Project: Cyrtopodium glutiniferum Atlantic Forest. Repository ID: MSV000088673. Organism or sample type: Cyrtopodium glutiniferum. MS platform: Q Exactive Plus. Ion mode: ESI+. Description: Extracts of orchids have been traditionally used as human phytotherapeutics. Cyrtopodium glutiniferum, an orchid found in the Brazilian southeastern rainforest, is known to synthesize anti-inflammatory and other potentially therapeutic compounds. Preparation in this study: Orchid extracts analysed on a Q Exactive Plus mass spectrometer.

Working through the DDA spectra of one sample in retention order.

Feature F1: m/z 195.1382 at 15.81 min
#1 89.0604|100
#2 81.0706|71 <C6H9+>
#3 93.0705|66 <C7H9+>
#4 95.0861|65 <C7H11+>
#5 178.0861|60
#6 95.0499|52 <C6H7O+>
#7 67.0550|49 <C5H7+>
#8 135.1170|41 <C10H15+ loss of C2H4O2>
#9 131.9747|41
#10 178.0502|39
Result: The ion is C12H19O2+. May be an in-source fragment. Estimated probability 1.00.

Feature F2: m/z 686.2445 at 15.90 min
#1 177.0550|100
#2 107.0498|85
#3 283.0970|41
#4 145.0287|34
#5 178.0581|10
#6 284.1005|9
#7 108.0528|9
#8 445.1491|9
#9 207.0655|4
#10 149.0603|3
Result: Not annotated.

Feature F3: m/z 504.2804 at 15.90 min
#1 203.1798|100 <C15H23+>
#2 95.0863|65 <C7H11+>
#3 147.1174|64 <C11H15+>
#4 109.1016|55 <C8H13+>
#5 107.0861|49 <C8H11+>
#6 93.0704|46 <C7H9+>
#7 119.0858|46 <C9H11+>
#8 81.0706|37 <C6H9+>
#9 133.1013|37 <C10H13+>
#10 105.0702|34 <C8H9+>
Result: Likely formula C24H38O10 ([M+NH4]+, ion C24H42NO10+). Estimated probability 0.97.

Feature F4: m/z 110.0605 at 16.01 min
#1 110.0606|100 <precursor>
#2 83.0499|7 <C5H7O+ loss of HCN>
#3 82.0659|5 <C5H8N+ loss of CO>
#4 55.0552|4 <C4H7+ loss of C2HNO>
#5 68.0503|2 <C4H6N+ loss of C2H2O>
#6 83.0609|2
#7 65.0395|2 <C5H5+ loss of CH3NO>
#8 93.0455|1
#9 69.0343|1 <C4H5O+ loss of C2H3N>
#10 67.0425|1
Result: The ion is C6H8NO+. Estimated probability 0.95.

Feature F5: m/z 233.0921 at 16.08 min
#1 233.0924|100 <precursor>
#2 215.0825|71 <C12H11N2O2+ loss of H2O>
#3 175.0997|61 <C11H13NO+•>
#4 215.1798|41
#5 216.0666|40 <C12H10NO3+ loss of NH3>
#6 73.0293|39 <C3H5O2+>
#7 81.0342|38 <C5H5O+>
#8 105.0705|34 <C8H9+>
#9 187.0880|34 <C11H11N2O+ loss of CH2O2>
#10 188.0716|33 <C11H10NO2+ loss of CH3NO>
Result: The ion is C12H13N2O3+. Estimated probability 0.93.

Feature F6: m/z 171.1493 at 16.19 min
#1 171.1495|100 <precursor>
#2 89.0716|93 <C3H9N2O+ loss of C6H10>
#3 72.0452|79 <C3H6NO+ loss of C6H13N>
#4 126.0554|34
#5 83.0863|30 <C6H11+ loss of C3H8N2O>
#6 55.0551|18 <C4H7+>
#7 97.1018|10 <C7H13+ loss of C2H6N2O>
#8 98.0608|7 <C5H8NO+ loss of C4H11N>
#9 144.0657|5
#10 154.0861|4
Result: Likely formula C9H18N2O ([M+H]+, ion C9H19N2O+). Estimated probability 0.94.
Ranked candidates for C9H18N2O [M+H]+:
  3-Cyclohexyl-1,1-dimethylurea, CN(C)C(=O)NC1CCCCC1 0.20
  none of these 0.80

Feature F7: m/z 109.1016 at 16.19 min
#1 67.0551|100 <C5H7+ loss of C3H6>
#2 109.1018|87 <precursor>
#3 81.0706|28 <C6H9+ loss of C2H4>
#4 82.0659|15
#5 68.0585|9
#6 55.0551|6 <C4H7+ loss of C4H6>
#7 79.0551|5 <C6H7+ loss of C2H6>
#8 81.0343|5
#9 69.0706|4
#10 65.0392|3
Result: The ion is C8H13+. Estimated probability 1.00.

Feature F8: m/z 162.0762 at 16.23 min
#1 144.0658|100 <C6H10NO3+ loss of H2O>
#2 60.0453|49 <C2H6NO+>
#3 85.0291|48 <C4H5O2+ loss of C2H7NO2>
#4 162.0764|44 <precursor>
#5 105.0704|39
#6 86.0243|36 <C3H4NO2+ loss of C3H8O2>
#7 126.0554|29 <C6H8NO2+ loss of 2 H2O>
#8 116.0710|24 <C5H10NO2+ loss of CH2O2>
#9 98.0606|23 <C5H8NO+ loss of CH2O2 + H2O>
#10 58.0296|18 <C2H4NO+>
Result: The ion is C6H12NO4+. Estimated probability 1.00.
Ranked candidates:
  2-amino-3,4,5,6-tetrahydroxyhexanal, NC(C=O)C(O)C(O)C(O)CO as [M+H-H2O]+ 0.11
  Glucosamine, NC1C(O)OC(CO)C(O)C1O as [M+H-H2O]+ 0.05
  3-amino-2,3-dideoxy-scyllo-inosose, NC1CC(=O)C(O)C(O)C1O as [M+H]+ 0.03
  none of these 0.81

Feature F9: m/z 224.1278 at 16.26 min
#1 224.1285|100 <precursor>
#2 93.0705|62 <C7H9+>
#3 165.0550|51 <C9H9O3+ loss of C3H9N>
#4 57.0344|42 <C3H5O+>
#5 121.0653|30 <C8H9O+>
#6 79.0550|23 <C6H7+>
#7 58.0660|15 <C3H8N+>
#8 91.0551|14 <C7H7+>
#9 81.0343|13 <C5H5O+>
#10 119.0498|11 <C8H7O+>
Result: The ion is C12H18NO3+. Estimated probability 1.00.
Ranked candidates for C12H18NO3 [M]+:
  tyrosine betaine, C[N+](C)(C)C(Cc1ccc(O)cc1)C(=O)O 0.10
  C[N+](C)(C)CC(OC(=O)O)c1ccccc1 (in silico) 0.05
  none of these 0.85

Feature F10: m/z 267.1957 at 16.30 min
#1 131.0495|100 <C9H7O+>
#2 121.0653|50 <C8H9O+>
#3 107.0497|20 <C7H7O+>
#4 73.0293|17 <C3H5O2+>
#5 249.1838|16
#6 103.0547|13 <C8H7+>
#7 95.0862|13 <C7H11+>
#8 93.0707|11 <C7H9+>
#9 81.0705|11 <C6H9+>
#10 109.1016|11 <C8H13+>
Result: The ion is C16H27O3+. Estimated probability 1.00.

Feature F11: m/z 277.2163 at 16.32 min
#1 277.2167|100 <precursor>
#2 93.0705|43 <C7H9+>
#3 81.0706|26 <C6H9+>
#4 79.0550|24 <C6H7+>
#5 107.0861|23 <C8H11+>
#6 95.0862|22 <C7H11+>
#7 67.0550|22 <C5H7+>
#8 135.1172|20 <C10H15+>
#9 121.1017|17 <C9H13+>
#10 91.0548|11 <C7H7+>
Result: The ion is C18H29O2+. Estimated probability 1.00.

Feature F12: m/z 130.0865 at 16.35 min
#1 84.0814|100 <C5H10N+ loss of CH2O2>
#2 130.0867|44 <precursor>
#3 85.0848|9
#4 91.0549|5
#5 70.0659|4
#6 95.0497|4
#7 103.0548|4
#8 74.0972|4
#9 83.0499|3
#10 67.0550|3
Result: Likely formula C6H11NO2 ([M+H]+, ion C6H12NO2+). Estimated probability 0.91.

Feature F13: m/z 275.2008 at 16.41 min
#1 275.2011|100 <precursor>
#2 105.0704|28 <C8H9+>
#3 133.1017|24 <C10H13+>
#4 119.0860|22 <C9H11+>
#5 91.0549|21 <C7H7+>
#6 147.1172|20 <C11H15+>
#7 95.0863|15 <C7H11+>
#8 81.0706|14 <C6H9+>
#9 93.0705|14 <C7H9+>
#10 107.0861|14 <C8H11+>
Result: The ion is C18H27O2+. Likely class: Fatty Acyls. Estimated probability 1.00.

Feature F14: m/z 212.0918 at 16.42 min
#1 88.0764|100 <C4H10NO+>
#2 212.0945|37 <precursor>
#3 91.0549|32 <C7H7+>
#4 98.0608|31 <C5H8NO+>
#5 194.0819|26 <C10H12NO3+ loss of H2O>
#6 81.0707|17 <C6H9+>
#7 83.0863|16 <C6H11+>
#8 93.0709|15 <C7H9+>
#9 195.1133|14
#10 166.0865|12 <C9H12NO2+ loss of CH2O2>
Result: The ion is C10H14NO4+. Estimated probability 0.99.

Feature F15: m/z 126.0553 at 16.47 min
#1 126.0554|100 <precursor>
#2 108.0450|25 <C6H6NO+ loss of H2O>
#3 80.0502|3 <C5H6N+ loss of CH2O2>
#4 109.0483|3
#5 81.0342|2 <C5H5O+ loss of CH3NO>
#6 109.0289|1 <C6H5O2+ loss of NH3>
#7 98.0608|1
#8 84.9604|1
Result: The ion is C6H8NO2+. May be an in-source fragment. Estimated probability 1.00.

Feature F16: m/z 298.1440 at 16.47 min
#1 177.0550|100 <C10H9O3+>
#2 298.1443|67 <precursor>
#3 145.0287|53 <C9H5O2+>
#4 105.0704|36 <C8H9+>
#5 178.0586|14
#6 117.0339|11 <C8H5O+>
#7 131.0496|9 <C9H7O+>
#8 146.0320|6
#9 103.0548|4
#10 149.0595|4
Result: The ion is C18H20NO3+. Likely class: Cinnamic acids and derivatives. Estimated probability 1.00.

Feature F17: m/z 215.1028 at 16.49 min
#1 137.0713|100 <C7H9N2O+ loss of C2H6O3>
#2 215.1032|86 <precursor>
#3 98.9848|57
#4 81.0343|53 <C5H5O+>
#5 179.0821|49 <C9H11N2O2+ loss of 2 H2O>
#6 74.0972|48 <C4H12N+>
#7 197.0926|43 <C9H13N2O3+ loss of H2O>
#8 80.0501|41 <C5H6N+>
#9 198.1125|31
#10 186.0786|24
Result: Likely formula C9H14N2O4 ([M+H]+, ion C9H15N2O4+). Likely class: Diazines. Estimated probability 0.98.
Ranked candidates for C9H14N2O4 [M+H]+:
  1-(5-methylpyrazin-2-yl)butane-1,2,3,4-tetrol, Cc1cnc(C(O)C(O)C(O)CO)cn1 0.07
  1-(6-methylpyrazin-2-yl)butane-1,2,3,4-tetrol, Cc1cncc(C(O)C(O)C(O)CO)n1 0.07
  none of these 0.86

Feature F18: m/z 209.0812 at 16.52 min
#1 149.0600|100 <C9H9O2+ loss of C2H4O2>
#2 121.0654|79 <C8H9O+ loss of C3H4O3>
#3 192.0655|73
#4 93.0705|69 <C7H9+>
#5 81.0706|67 <C6H9+>
#6 106.0420|64 <C7H6O+•>
#7 84.9606|63
#8 96.0450|62
#9 95.0862|55 <C7H11+>
#10 107.0861|49 <C8H11+>
Result: The ion is C11H13O4+. Estimated probability 0.99.
Ranked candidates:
  Genipin, COC(=O)C1=COC(O)C2C(CO)=CCC12 as [M+H-H2O]+ 0.25
  COC(=O)C1=COC2OCC3=CCC1C32 as [M+H]+ 0.03
  none of these 0.72

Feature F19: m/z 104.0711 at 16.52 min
#1 87.0448|100 <C4H7O2+ loss of NH3>
#2 58.0660|54 <C3H8N+ loss of CH2O2>
#3 86.0607|39 <C4H8NO+ loss of H2O>
#4 79.0550|32
#5 60.0817|32 <C3H10N+ loss of CO2>
#6 69.0344|23 <C4H5O+ loss of H2O + NH3>
#7 95.0499|14
#8 104.0714|14 <precursor>
#9 53.0395|12
#10 88.0482|8
Result: Likely formula C4H9NO2 ([M+H]+, ion C4H10NO2+). Estimated probability 0.99.
Ranked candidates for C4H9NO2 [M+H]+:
  gamma-Aminobutyric acid, NCCCC(=O)O 0.13
  none of these 0.87

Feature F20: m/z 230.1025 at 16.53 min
#1 98.0607|100 <C5H8NO+>
#2 86.0607|90 <C4H8NO+>
#3 230.1039|89 <precursor>
#4 213.0662|77
#5 69.0344|75 <C4H5O+>
#6 194.0816|56 <C10H12NO3+ loss of 2 H2O>
#7 81.0342|47 <C5H5O+>
#8 185.0712|26
#9 212.0917|25 <C10H14NO4+ loss of H2O>
#10 189.0670|25
Result: The ion is C10H16NO5+. Estimated probability 0.99.

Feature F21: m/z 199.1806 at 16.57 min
#1 74.0972|100 <C4H12N+>
#2 199.1810|35 <precursor>
#3 100.0763|32 <C5H10NO+ loss of C6H13N>
#4 72.0452|8 <C3H6NO+>
#5 83.0862|7 <C6H11+>
#6 75.1006|6
#7 163.0867|6
#8 181.0980|5
#9 109.0768|4
#10 182.0818|4
Result: Likely formula C11H22N2O ([M+H]+, ion C11H23N2O+). Likely class: Organic carbonic acids and derivatives. Estimated probability 0.98.
Ranked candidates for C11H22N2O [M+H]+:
  3-cyclohexyl-1,1-diethylurea, CCN(CC)C(=O)NC1CCCCC1 0.17
  3-(cyclopentylmethyl)-1,1-diethylurea, CCN(CC)C(=O)NCC1CCCC1 0.05
  none of these 0.78

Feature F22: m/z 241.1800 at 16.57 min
#1 81.0342|100 <C5H5O+>
#2 121.1017|41 <C9H13+>
#3 93.0375|37
#4 81.0706|36 <C6H9+>
#5 107.0499|35 <C7H7O+>
#6 93.0707|34 <C7H9+>
#7 95.0863|34 <C7H11+>
#8 224.0919|33
#9 67.0549|30 <C5H7+>
#10 223.1081|29
Result: The ion is C14H25O3+. Estimated probability 1.00.

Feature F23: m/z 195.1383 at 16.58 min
#1 89.0605|100
#2 178.0866|56
#3 81.0706|42 <C6H9+>
#4 93.0706|41 <C7H9+>
#5 131.9746|40
#6 178.0504|39
#7 113.9640|38
#8 150.0915|29
#9 168.1022|29
#10 135.1170|28 <C10H15+ loss of C2H4O2>
Result: The ion is C12H19O2+. Estimated probability 1.00.

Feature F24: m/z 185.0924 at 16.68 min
#1 144.0659|100 <C6H10NO3+ loss of C2H3N>
#2 126.0554|83 <C6H8NO2+ loss of C2H5NO>
#3 122.0606|70 <C7H8NO+ loss of CH5NO2>
#4 149.0713|68 <C8H9N2O+ loss of 2 H2O>
#5 167.0820|63 <C8H11N2O2+ loss of H2O>
#6 185.0932|52 <precursor>
#7 121.0765|45 <C7H9N2+ loss of CH2O2 + H2O>
#8 168.0663|35 <C8H10NO3+ loss of NH3>
#9 107.0610|30 <C6H7N2+ loss of C2H6O3>
#10 138.0552|28 <C7H8NO2+ loss of CH5NO>
Result: The ion is C8H13N2O3+. Estimated probability 0.99.

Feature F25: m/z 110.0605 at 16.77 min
#1 110.0606|100 <precursor>
#2 83.0498|6 <C5H7O+ loss of HCN>
#3 82.0659|4 <C5H8N+ loss of CO>
#4 55.0551|3 <C4H7+ loss of C2HNO>
#5 68.0503|3 <C4H6N+ loss of C2H2O>
#6 93.0455|2
#7 65.0394|2 <C5H5+ loss of CH3NO>
#8 83.0610|2
#9 69.0343|1 <C4H5O+ loss of C2H3N>
#10 67.0551|1 <C5H7+ loss of HNCO>
Result: The ion is C6H8NO+. Estimated probability 0.95.

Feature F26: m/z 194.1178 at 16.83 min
#1 194.1180|100 <precursor>
#2 138.0552|68 <C7H8NO2+ loss of C4H8>
#3 120.0449|15 <C7H6NO+ loss of C4H10O>
#4 176.1073|12 <C11H14NO+ loss of H2O>
#5 135.0444|9 <C8H7O2+ loss of C3H9N>
#6 89.0603|7
#7 147.0682|6
#8 139.0590|6
#9 124.0395|5 <C6H6NO2+ loss of C5H10>
#10 57.0707|5 <C4H9+>
Result: The ion is C11H16NO2+. Estimated probability 1.00.

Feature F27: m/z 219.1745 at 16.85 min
#1 219.1745|100 <precursor>
#2 203.1438|23 <C14H19O+ loss of CH4>
#3 81.0708|12 <C6H9+>
#4 205.1591|11 <C14H21O+ loss of CH2>
#5 191.0533|10
#6 117.0701|10 <C9H9+>
#7 159.1170|10 <C12H15+ loss of C3H8O>
#8 119.0857|10 <C9H11+>
#9 145.1013|9 <C11H13+ loss of C4H10O>
#10 91.0548|9 <C7H7+>
Result: The ion is C15H23O+. Estimated probability 1.00.

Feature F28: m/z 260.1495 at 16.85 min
#1 106.0505|100 <C3H8NO3+>
#2 60.0453|36 <C2H6NO+>
#3 109.1018|33 <C8H13+>
#4 67.0550|26 <C5H7+>
#5 88.0400|19 <C3H6NO2+>
#6 242.1387|13 <C12H20NO4+ loss of H2O>
#7 173.1180|12 <C9H17O3+ loss of C3H5NO2>
#8 260.1507|11 <precursor>
#9 105.0703|8 <C8H9+>
#10 81.0704|6 <C6H9+>
Result: Likely formula C12H21NO5 ([M+H]+, ion C12H22NO5+). Estimated probability 0.97.

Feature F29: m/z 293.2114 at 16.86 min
#1 293.2112|100 <precursor>
#2 275.2010|56 <C18H27O2+ loss of H2O>
#3 95.0862|32 <C7H11+>
#4 93.0705|28 <C7H9+>
#5 81.0705|27 <C6H9+>
#6 107.0860|24 <C8H11+>
#7 79.0550|22 <C6H7+>
#8 67.0551|21 <C5H7+>
#9 105.0704|19 <C8H9+>
#10 121.1017|19 <C9H13+>
Result: The ion is C18H29O3+. Likely class: Fatty Acyls. Estimated probability 1.00.

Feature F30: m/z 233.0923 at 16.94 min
#1 233.0927|100 <precursor>
#2 215.0821|86 <C12H11N2O2+ loss of H2O>
#3 73.0292|70 <C3H5O2+>
#4 188.0721|40 <C11H10NO2+ loss of CH3NO>
#5 81.0344|39 <C5H5O+>
#6 187.0880|34 <C11H11N2O+ loss of CH2O2>
#7 216.0659|32 <C12H10NO3+ loss of NH3>
#8 188.0919|30
#9 126.0554|28 <C6H8NO2+>
#10 173.0712|28 <C10H9N2O+ loss of C2H4O2>
Result: The ion is C12H13N2O3+. Estimated probability 0.98.
